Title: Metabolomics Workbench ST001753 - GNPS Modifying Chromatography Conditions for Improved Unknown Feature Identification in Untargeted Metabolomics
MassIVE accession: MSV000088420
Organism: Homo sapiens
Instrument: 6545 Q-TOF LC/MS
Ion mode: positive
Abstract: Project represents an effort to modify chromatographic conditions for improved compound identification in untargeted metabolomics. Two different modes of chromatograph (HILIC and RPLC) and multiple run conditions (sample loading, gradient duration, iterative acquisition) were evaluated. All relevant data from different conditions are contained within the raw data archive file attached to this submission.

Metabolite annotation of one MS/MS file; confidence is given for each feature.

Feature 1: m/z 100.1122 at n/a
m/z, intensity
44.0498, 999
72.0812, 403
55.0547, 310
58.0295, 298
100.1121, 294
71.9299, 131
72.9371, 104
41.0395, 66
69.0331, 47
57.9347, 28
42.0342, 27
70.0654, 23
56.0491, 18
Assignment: Likely formula C6H13N ([M+H]+, ion C6H14N+). (p = 0.97).
Peaks: 100.1121: precursor | 72.0812: C4H10N+ (C2H4 lost) | 55.0547: C4H7+ (C2H7N lost) | 44.0498: C2H6N+ (C4H8 lost) | 41.0395: C3H5+ (C3H9N lost)
Ranked candidates for C6H13N [M+H]+: 13% CC1CCCCN1 | 6% Cyclohexylamine, NC1CCCCC1 | 3% 2,5-dimethylpyrrolidine, CC1CCC(C)N1 | 78% other

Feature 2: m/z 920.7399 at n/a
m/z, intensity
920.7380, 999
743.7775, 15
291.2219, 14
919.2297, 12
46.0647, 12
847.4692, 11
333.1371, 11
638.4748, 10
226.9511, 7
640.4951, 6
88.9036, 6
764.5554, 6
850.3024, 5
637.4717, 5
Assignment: Unassigned.

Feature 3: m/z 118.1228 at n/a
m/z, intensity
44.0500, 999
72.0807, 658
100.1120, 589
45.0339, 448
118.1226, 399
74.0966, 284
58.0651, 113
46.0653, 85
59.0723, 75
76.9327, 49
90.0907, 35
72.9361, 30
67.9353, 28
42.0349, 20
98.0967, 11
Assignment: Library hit: N,N-Diethylethanolamine; C6H15NO; [M+H]+; N(CC)(CC)CCO.
Peaks: 118.1226: precursor | 100.1120: C6H14N+ (H2O lost) | 74.0966: C4H12N+ (C2H4O lost) | 72.0807: C4H10N+ (C2H6O lost) | 58.0651: C3H8N+ (C3H8O lost) | 46.0653: C2H8N+ (C4H8O lost) | 45.0339: C2H5O+ (C4H11N lost) | 44.0500: C2H6N+ (C4H10O lost)

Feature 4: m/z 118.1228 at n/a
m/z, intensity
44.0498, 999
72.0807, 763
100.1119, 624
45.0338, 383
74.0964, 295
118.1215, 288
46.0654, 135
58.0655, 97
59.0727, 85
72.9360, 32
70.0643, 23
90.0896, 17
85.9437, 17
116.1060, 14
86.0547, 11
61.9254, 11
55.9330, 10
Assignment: N,N-Diethylethanolamine, C6H15NO, [M+H]+, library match (level 2). SMILES CCN(CC)CCO No standard was run, so an isomer is possible.
Peaks: 118.1215: precursor | 100.1119: C6H14N+ (H2O lost) | 74.0964: C4H12N+ (C2H4O lost) | 72.0807: C4H10N+ (C2H6O lost) | 70.0643: C4H8N+ (C2H8O lost) | 58.0655: C3H8N+ (C3H8O lost) | 46.0654: C2H8N+ (C4H8O lost) | 45.0338: C2H5O+ (C4H11N lost) | 44.0498: C2H6N+ (C4H10O lost)

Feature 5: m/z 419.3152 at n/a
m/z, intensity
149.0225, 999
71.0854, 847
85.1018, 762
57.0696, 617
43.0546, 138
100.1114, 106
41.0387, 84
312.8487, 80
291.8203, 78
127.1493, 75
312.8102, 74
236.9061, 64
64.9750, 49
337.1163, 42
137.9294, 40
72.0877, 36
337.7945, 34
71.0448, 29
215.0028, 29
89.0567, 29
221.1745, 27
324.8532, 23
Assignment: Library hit: Bis(3,5,5-trimethylhexyl) phthalate; C26H42O4; [M+H]+; CC(CCOC(=O)c1ccccc1C(=O)OCCC(C)CC(C)(C)C)CC(C)(C)C. No standard was run, so an isomer is possible.
Peaks: 149.0225: C8H5O3+ | 85.1018: C6H13+ | 71.0854: C5H11+ | 57.0696: C4H9+ | 43.0546: C3H7+

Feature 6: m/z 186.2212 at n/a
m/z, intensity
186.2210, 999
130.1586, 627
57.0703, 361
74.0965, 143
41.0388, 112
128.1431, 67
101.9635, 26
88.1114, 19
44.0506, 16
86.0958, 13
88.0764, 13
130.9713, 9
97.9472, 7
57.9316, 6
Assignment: The ion is C12H28N+. (p = 1.00).
Peaks: 186.2210: precursor | 130.1586: C8H20N+ (C4H8 lost) | 128.1431: C8H18N+ (C4H10 lost) | 74.0965: C4H12N+ | 57.0703: C4H9+ | 41.0388: C3H5+

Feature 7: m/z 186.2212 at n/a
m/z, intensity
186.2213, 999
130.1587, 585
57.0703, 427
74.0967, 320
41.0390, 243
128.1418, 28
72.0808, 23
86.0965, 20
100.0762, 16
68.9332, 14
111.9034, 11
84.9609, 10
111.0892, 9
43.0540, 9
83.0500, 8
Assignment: The ion is C12H28N+. Class: Organonitrogen compounds. (p = 1.00).
Peaks: 186.2213: precursor | 130.1587: C8H20N+ (C4H8 lost) | 74.0967: C4H12N+ | 57.0703: C4H9+ | 41.0390: C3H5+

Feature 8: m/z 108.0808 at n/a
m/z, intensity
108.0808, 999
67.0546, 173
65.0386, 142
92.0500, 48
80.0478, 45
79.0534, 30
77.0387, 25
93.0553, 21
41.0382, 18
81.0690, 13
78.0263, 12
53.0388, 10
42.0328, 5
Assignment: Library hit: 2,6-Dimethylpyridine; C7H9N; [M+H]+; Cc1cccc(C)n1. Could also be 3,5-Dimethylpyridine (Cc1cncc(C)c1).
Peaks: 108.0808: precursor | 92.0500: C6H6N+ (CH4 lost) | 79.0534: C6H7+ (CH3N lost) | 67.0546: C5H7+ (C2H3N lost) | 65.0386: C5H5+ (C2H5N lost)
